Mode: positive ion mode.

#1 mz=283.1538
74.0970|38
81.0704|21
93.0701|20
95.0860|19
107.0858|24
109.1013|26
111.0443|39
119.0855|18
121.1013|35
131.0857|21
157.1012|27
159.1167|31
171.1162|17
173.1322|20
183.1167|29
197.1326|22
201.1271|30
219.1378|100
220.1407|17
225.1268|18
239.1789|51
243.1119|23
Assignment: C15H23O5+; most likely C15H22O5 as [M+H]+. No structure assigned. Confidence 0.99. Observed at 256 s.
Peak assignments: 81.0704 C6H9+; 93.0701 C7H9+; 95.0860 C7H11+; 107.0858 C8H11+; 109.1013 C8H13+; 111.0443 C6H7O2+; 119.0855 C9H11+; 183.1167 C14H15+; 201.1271 C14H17O+ (loss of CH6O4); 219.1378 C14H19O2+ (loss of CH2O2 + H2O)

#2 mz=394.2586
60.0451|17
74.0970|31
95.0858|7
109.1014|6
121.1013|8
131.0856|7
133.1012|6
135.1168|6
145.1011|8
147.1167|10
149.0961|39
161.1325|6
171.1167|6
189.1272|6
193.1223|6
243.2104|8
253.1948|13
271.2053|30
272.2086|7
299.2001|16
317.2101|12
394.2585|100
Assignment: The ion is C22H36NO5+. Likely class: Prenol lipids. Confidence 1.00. Observed at 256 s.
Peak assignments: 60.0451 C2H6NO+; 74.0970 C4H12N+; 95.0858 C7H11+; 109.1014 C8H13+; 161.1325 C12H17+; 189.1272 C13H17O+; 193.1223 C12H17O2+; 243.2104 C18H27+; 253.1948 C19H25+; 271.2053 C19H27O+; 299.2001 C20H27O2+ (loss of C2H9NO3); 394.2585 C22H36NO5+ (precursor)

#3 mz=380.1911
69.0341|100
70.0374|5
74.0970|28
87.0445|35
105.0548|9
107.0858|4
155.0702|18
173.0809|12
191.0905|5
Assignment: The ion is C16H30NO9+. Likely class: Carboxylic acids and derivatives. Confidence 1.00. Observed at 256 s.
Peak assignments: 69.0341 C4H5O+; 87.0445 C4H7O2+; 105.0548 C4H9O3+; 155.0702 C8H11O3+; 173.0809 C8H13O4+

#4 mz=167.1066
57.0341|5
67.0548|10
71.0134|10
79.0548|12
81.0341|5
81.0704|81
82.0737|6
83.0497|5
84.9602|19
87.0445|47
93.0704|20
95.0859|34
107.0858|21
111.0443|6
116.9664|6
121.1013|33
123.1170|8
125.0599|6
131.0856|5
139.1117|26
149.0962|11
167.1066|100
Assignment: C10H15O2+; most likely C10H14O2 as [M+H]+. No structure assigned. Confidence 0.95. Observed at 257 s.
Peak assignments: 57.0341 C3H5O+; 67.0548 C5H7+; 71.0134 C3H3O2+ (loss of C7H12); 79.0548 C6H7+ (loss of C4H8O2); 81.0341 C5H5O+ (loss of C5H10O); 81.0704 C6H9+ (loss of C4H6O2); 83.0497 C5H7O+ (loss of C5H8O); 87.0445 C4H7O2+ (loss of C6H8); 93.0704 C7H9+ (loss of C3H6O2); 95.0859 C7H11+ (loss of C3H4O2); 107.0858 C8H11+ (loss of C2H4O2); 111.0443 C6H7O2+ (loss of C4H8); 123.1170 C9H15+ (loss of CO2); 125.0599 C7H9O2+ (loss of C3H6); 139.1117 C9H15O+ (loss of CO); 167.1066 C10H15O2+ (precursor)

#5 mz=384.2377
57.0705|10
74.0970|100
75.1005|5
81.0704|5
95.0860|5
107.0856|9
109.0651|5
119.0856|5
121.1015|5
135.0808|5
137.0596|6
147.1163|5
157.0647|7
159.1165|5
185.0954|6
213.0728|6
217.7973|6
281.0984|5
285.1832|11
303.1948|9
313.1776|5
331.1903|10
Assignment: The ion is C20H34NO6+. Confidence 0.98. Observed at 260 s.
Peak assignments: 57.0705 C4H9+; 81.0704 C6H9+; 95.0860 C7H11+; 107.0856 C8H11+; 109.0651 C7H9O+; 119.0856 C9H11+; 135.0808 C9H11O+; 137.0596 C8H9O2+; 157.0647 C11H9O+; 185.0954 C13H13O+; 331.1903 C20H27O4+ (loss of 2 H2O + NH3)

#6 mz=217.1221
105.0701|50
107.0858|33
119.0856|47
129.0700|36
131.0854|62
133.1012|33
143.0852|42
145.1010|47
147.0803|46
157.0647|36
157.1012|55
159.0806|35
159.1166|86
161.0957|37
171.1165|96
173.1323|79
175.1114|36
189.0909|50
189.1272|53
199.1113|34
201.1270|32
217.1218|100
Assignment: The ion is C14H17O2+. Confidence 1.00. Observed at 260 s.
Peak assignments: 105.0701 C8H9+; 107.0858 C8H11+; 119.0856 C9H11+ (loss of C5H6O2); 129.0700 C10H9+ (loss of C4H8O2); 143.0852 C11H11+ (loss of C3H6O2); 157.0647 C11H9O+ (loss of C3H8O); 159.0806 C11H11O+ (loss of C3H6O); 161.0957 C11H13O+ (loss of C3H4O); 175.1114 C12H15O+ (loss of C2H2O); 189.0909 C12H13O2+ (loss of C2H4); 189.1272 C13H17O+ (loss of CO); 199.1113 C14H15O+ (loss of H2O); 217.1218 C14H17O2+ (precursor)

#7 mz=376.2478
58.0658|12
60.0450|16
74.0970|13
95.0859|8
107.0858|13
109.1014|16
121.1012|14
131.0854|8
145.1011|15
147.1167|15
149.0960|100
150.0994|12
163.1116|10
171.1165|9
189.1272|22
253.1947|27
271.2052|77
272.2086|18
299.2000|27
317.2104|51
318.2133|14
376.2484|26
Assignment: The ion is C22H34NO4+. Likely class: Prenol lipids. Confidence 0.99. Observed at 260 s.
Peak assignments: 58.0658 C3H8N+; 60.0450 C2H6NO+; 74.0970 C4H12N+; 95.0859 C7H11+; 107.0858 C8H11+; 109.1014 C8H13+; 163.1116 C11H15O+; 189.1272 C13H17O+; 253.1947 C19H25+; 271.2052 C19H27O+; 299.2000 C20H27O2+ (loss of C2H7NO2); 376.2484 C22H34NO4+ (precursor)

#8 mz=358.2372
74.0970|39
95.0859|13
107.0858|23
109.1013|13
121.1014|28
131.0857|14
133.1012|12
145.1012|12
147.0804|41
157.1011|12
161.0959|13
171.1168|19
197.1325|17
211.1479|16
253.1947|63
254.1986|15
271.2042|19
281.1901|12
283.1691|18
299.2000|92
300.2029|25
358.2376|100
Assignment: Best ion formula, uncertain: C22H32NO3+. Confidence 0.79. Observed at 261 s.
Peak assignments: 74.0970 C4H12N+; 95.0859 C7H11+; 107.0858 C8H11+; 109.1013 C8H13+; 161.0959 C11H13O+; 197.1325 C15H17+; 211.1479 C16H19+; 253.1947 C19H25+; 281.1901 C20H25O+ (loss of C2H7NO2); 283.1691 C19H23O2+ (loss of C3H9NO); 299.2000 C20H27O2+ (loss of C2H5NO); 358.2376 C22H32NO3+ (precursor)

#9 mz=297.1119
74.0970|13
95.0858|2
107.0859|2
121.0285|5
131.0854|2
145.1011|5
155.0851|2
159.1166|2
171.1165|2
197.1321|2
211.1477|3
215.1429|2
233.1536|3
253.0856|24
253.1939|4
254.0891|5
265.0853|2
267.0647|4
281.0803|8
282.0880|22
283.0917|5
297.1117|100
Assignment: C18H17O4+; most likely C18H16O4 as [M+H]+. No structure assigned. Confidence 0.93. Observed at 263 s.
Peak assignments: 95.0858 C7H11+; 107.0859 C8H11+; 121.0285 C7H5O2+; 155.0851 C12H11+; 197.1321 C15H17+ (loss of C3O4); 253.0856 C16H13O3+ (loss of C2H4O); 265.0853 C17H13O3+ (loss of CH4O); 267.0647 C16H11O4+ (loss of C2H6); 281.0803 C17H13O4+ (loss of CH4); 282.0880 C17H14O4+•; 297.1117 C18H17O4+ (precursor)

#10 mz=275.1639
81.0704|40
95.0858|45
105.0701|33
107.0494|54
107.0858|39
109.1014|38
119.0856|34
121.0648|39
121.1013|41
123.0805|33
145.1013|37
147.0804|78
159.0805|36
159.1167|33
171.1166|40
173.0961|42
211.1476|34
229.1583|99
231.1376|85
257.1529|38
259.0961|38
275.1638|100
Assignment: The ion is C17H23O3+. Confidence 1.00. Observed at 264 s.
Peak assignments: 81.0704 C6H9+; 95.0858 C7H11+; 105.0701 C8H9+; 107.0494 C7H7O+; 107.0858 C8H11+; 109.1014 C8H13+; 119.0856 C9H11+; 121.0648 C8H9O+; 123.0805 C8H11O+; 159.0805 C11H11O+; 173.0961 C12H13O+; 211.1476 C16H19+ (loss of CH2O2 + H2O); 229.1583 C16H21O+ (loss of CH2O2); 231.1376 C15H19O2+ (loss of C2H4O); 275.1638 C17H23O3+ (precursor)

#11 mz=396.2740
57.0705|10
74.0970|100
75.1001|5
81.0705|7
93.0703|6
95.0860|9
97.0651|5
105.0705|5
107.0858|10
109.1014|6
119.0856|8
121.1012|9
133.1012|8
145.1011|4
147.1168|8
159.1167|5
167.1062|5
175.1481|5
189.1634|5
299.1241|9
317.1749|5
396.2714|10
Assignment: The ion is C22H38NO5+. Confidence 0.99. Observed at 264 s.
Peak assignments: 57.0705 C4H9+; 81.0705 C6H9+; 93.0703 C7H9+; 95.0860 C7H11+; 97.0651 C6H9O+; 105.0705 C8H9+; 107.0858 C8H11+; 109.1014 C8H13+; 119.0856 C9H11+; 167.1062 C10H15O2+; 175.1481 C13H19+; 189.1634 C14H21+; 396.2714 C22H38NO5+ (precursor)

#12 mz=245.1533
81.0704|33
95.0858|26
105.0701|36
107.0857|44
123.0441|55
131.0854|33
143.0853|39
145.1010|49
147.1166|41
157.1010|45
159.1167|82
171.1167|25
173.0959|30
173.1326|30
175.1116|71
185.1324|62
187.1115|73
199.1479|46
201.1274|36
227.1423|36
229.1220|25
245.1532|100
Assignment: The ion is C16H21O2+. Confidence 1.00. Observed at 265 s.
Peak assignments: 81.0704 C6H9+; 95.0858 C7H11+; 105.0701 C8H9+; 107.0857 C8H11+; 123.0441 C7H7O2+; 143.0853 C11H11+; 173.0959 C12H13O+ (loss of C4H8O); 175.1116 C12H15O+ (loss of C4H6O); 185.1324 C14H17+ (loss of C2H4O2); 187.1115 C13H15O+ (loss of C3H6O); 199.1479 C15H19+ (loss of CH2O2); 201.1274 C14H17O+ (loss of C2H4O); 227.1423 C16H19O+ (loss of H2O); 229.1220 C15H17O2+ (loss of CH4); 245.1532 C16H21O2+ (precursor)

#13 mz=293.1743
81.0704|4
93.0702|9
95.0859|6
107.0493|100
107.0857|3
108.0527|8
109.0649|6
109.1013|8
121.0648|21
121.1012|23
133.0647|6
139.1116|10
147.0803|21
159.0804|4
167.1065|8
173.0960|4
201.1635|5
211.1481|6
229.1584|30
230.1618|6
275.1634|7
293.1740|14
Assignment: C17H25O4+; most likely C17H24O4 as [M+H]+. No structure assigned. Confidence 0.96. Observed at 266 s.
Structure candidates for C17H24O4 [M+H]+, most likely first: 33% CC1(C(=O)O)CCCC2(C)C1CCC1=CC(=O)CCC12O; 3% Aquilarabietic acid K, CC1(C(=O)O)CCCC2(C)C3CCC(=O)CC3C(=O)CC12; 64% not listed
Peak assignments: 81.0704 C6H9+; 93.0702 C7H9+; 95.0859 C7H11+; 107.0493 C7H7O+; 109.0649 C7H9O+; 109.1013 C8H13+; 121.0648 C8H9O+; 133.0647 C9H9O+; 139.1116 C9H15O+; 159.0804 C11H11O+; 167.1065 C10H15O2+; 173.0960 C12H13O+; 201.1635 C15H21+ (loss of C2H4O4); 211.1481 C16H19+ (loss of CH6O4); 229.1584 C16H21O+ (loss of CH2O2 + H2O); 293.1740 C17H25O4+ (precursor)

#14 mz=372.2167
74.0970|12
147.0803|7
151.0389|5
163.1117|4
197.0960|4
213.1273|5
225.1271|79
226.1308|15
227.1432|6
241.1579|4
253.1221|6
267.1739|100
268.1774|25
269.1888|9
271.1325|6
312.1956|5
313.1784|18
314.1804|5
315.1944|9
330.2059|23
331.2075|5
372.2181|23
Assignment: The ion is C22H30NO4+. Confidence 0.99. Observed at 267 s.
Peak assignments: 74.0970 C4H12N+; 151.0389 C8H7O3+; 163.1117 C11H15O+; 197.0960 C14H13O+; 213.1273 C15H17O+; 225.1271 C16H17O+; 227.1432 C16H19O+; 253.1221 C17H17O2+; 267.1739 C19H23O+; 271.1325 C17H19O3+; 312.1956 C20H26NO2+ (loss of C2H4O2); 330.2059 C20H28NO3+ (loss of C2H2O); 372.2181 C22H30NO4+ (precursor)

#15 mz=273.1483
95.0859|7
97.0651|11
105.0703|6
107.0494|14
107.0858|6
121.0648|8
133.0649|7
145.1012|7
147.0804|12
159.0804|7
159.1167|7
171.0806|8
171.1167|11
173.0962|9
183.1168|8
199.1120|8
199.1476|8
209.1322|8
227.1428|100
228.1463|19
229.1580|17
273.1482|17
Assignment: The ion is C17H21O3+. Confidence 0.99. Observed at 267 s.
Peak assignments: 95.0859 C7H11+; 97.0651 C6H9O+; 105.0703 C8H9+; 107.0494 C7H7O+; 107.0858 C8H11+; 121.0648 C8H9O+; 133.0649 C9H9O+; 159.0804 C11H11O+; 171.0806 C12H11O+; 173.0962 C12H13O+; 183.1168 C14H15+ (loss of C3H6O3); 199.1120 C14H15O+ (loss of C3H6O2); 199.1476 C15H19+ (loss of C2H2O3); 209.1322 C16H17+ (loss of CH2O2 + H2O); 227.1428 C16H19O+ (loss of CH2O2); 229.1580 C16H21O+ (loss of CO2); 273.1482 C17H21O3+ (precursor)

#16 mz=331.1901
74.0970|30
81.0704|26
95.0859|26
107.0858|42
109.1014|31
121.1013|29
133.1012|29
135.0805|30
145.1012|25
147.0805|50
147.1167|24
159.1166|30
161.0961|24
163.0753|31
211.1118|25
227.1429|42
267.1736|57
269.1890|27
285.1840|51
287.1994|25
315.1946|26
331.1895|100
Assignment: The ion is C20H27O4+. Confidence 1.00. Observed at 267 s.
Peak assignments: 81.0704 C6H9+; 95.0859 C7H11+; 107.0858 C8H11+; 109.1014 C8H13+; 135.0805 C9H11O+; 161.0961 C11H13O+; 163.0753 C10H11O2+; 211.1118 C15H15O+; 227.1429 C16H19O+; 267.1736 C19H23O+ (loss of CH2O2 + H2O); 331.1895 C20H27O4+ (precursor)

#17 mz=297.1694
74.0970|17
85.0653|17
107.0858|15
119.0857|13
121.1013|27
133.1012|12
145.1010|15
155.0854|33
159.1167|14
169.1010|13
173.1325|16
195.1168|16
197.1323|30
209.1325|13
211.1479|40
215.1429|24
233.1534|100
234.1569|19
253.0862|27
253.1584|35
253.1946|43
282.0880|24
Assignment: C16H25O5+; most likely C16H24O5 as [M+H]+. No structure assigned. Confidence 0.92. Observed at 269 s.
Peak assignments: 85.0653 C5H9O+; 107.0858 C8H11+; 119.0857 C9H11+; 155.0854 C12H11+; 169.1010 C13H13+; 195.1168 C15H15+; 197.1323 C15H17+; 215.1429 C15H19O+ (loss of CH6O4); 233.1534 C15H21O2+ (loss of CH2O2 + H2O)

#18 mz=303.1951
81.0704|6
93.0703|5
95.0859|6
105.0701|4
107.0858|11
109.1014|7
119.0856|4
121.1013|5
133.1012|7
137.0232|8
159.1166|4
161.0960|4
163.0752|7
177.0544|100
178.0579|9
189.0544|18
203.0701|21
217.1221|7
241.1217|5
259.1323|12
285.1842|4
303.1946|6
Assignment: The ion is C19H27O3+. Confidence 1.00. Observed at 269 s.
Peak assignments: 81.0704 C6H9+; 93.0703 C7H9+; 95.0859 C7H11+; 105.0701 C8H9+; 107.0858 C8H11+; 109.1014 C8H13+; 119.0856 C9H11+; 137.0232 C7H5O3+; 161.0960 C11H13O+; 163.0752 C10H11O2+; 177.0544 C10H9O3+; 189.0544 C11H9O3+; 203.0701 C12H11O3+; 217.1221 C14H17O2+ (loss of C5H10O); 241.1217 C16H17O2+ (loss of C3H10O); 259.1323 C16H19O3+ (loss of C3H8); 285.1842 C19H25O2+ (loss of H2O); 303.1946 C19H27O3+ (precursor)

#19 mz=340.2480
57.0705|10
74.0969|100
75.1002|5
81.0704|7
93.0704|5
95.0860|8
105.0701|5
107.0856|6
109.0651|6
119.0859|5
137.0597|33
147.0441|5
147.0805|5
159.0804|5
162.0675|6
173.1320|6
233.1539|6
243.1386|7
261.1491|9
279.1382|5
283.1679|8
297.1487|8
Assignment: The ion is C19H34NO4+. Confidence 0.93. Observed at 270 s.
Peak assignments: 57.0705 C4H9+; 74.0969 C4H12N+; 81.0704 C6H9+; 93.0704 C7H9+; 95.0860 C7H11+; 105.0701 C8H9+; 107.0856 C8H11+; 109.0651 C7H9O+; 119.0859 C9H11+; 137.0597 C8H9O2+; 147.0441 C9H7O2+; 159.0804 C11H11O+

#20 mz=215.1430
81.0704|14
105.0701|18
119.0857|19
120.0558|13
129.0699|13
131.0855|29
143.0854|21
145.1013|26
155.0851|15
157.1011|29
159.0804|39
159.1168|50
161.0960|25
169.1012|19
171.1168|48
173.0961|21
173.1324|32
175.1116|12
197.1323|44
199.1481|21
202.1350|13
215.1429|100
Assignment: The ion is C15H19O+. Confidence 1.00. Observed at 271 s.
Peak assignments: 81.0704 C6H9+; 105.0701 C8H9+; 119.0857 C9H11+ (loss of C6H8O); 129.0699 C10H9+ (loss of C5H10O); 143.0854 C11H11+ (loss of C4H8O); 155.0851 C12H11+ (loss of C3H8O); 159.0804 C11H11O+ (loss of C4H8); 161.0960 C11H13O+ (loss of C4H6); 169.1012 C13H13+ (loss of C2H6O); 173.0961 C12H13O+ (loss of C3H6); 175.1116 C12H15O+ (loss of C3H4); 197.1323 C15H17+ (loss of H2O); 202.1350 C14H18O+•; 215.1429 C15H19O+ (precursor)

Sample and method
Source given for the study: environmental samples
MS platform: Q Exactive HF
Study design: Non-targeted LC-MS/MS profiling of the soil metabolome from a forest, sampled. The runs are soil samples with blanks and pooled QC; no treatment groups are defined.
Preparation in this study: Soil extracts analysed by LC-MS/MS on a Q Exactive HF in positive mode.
Setting: forest
Material: forest soil
Method: positive mode LC-MS/MS, Q Exactive HF
Data set: Tuebingen Forest Soil Meta-Metabolome
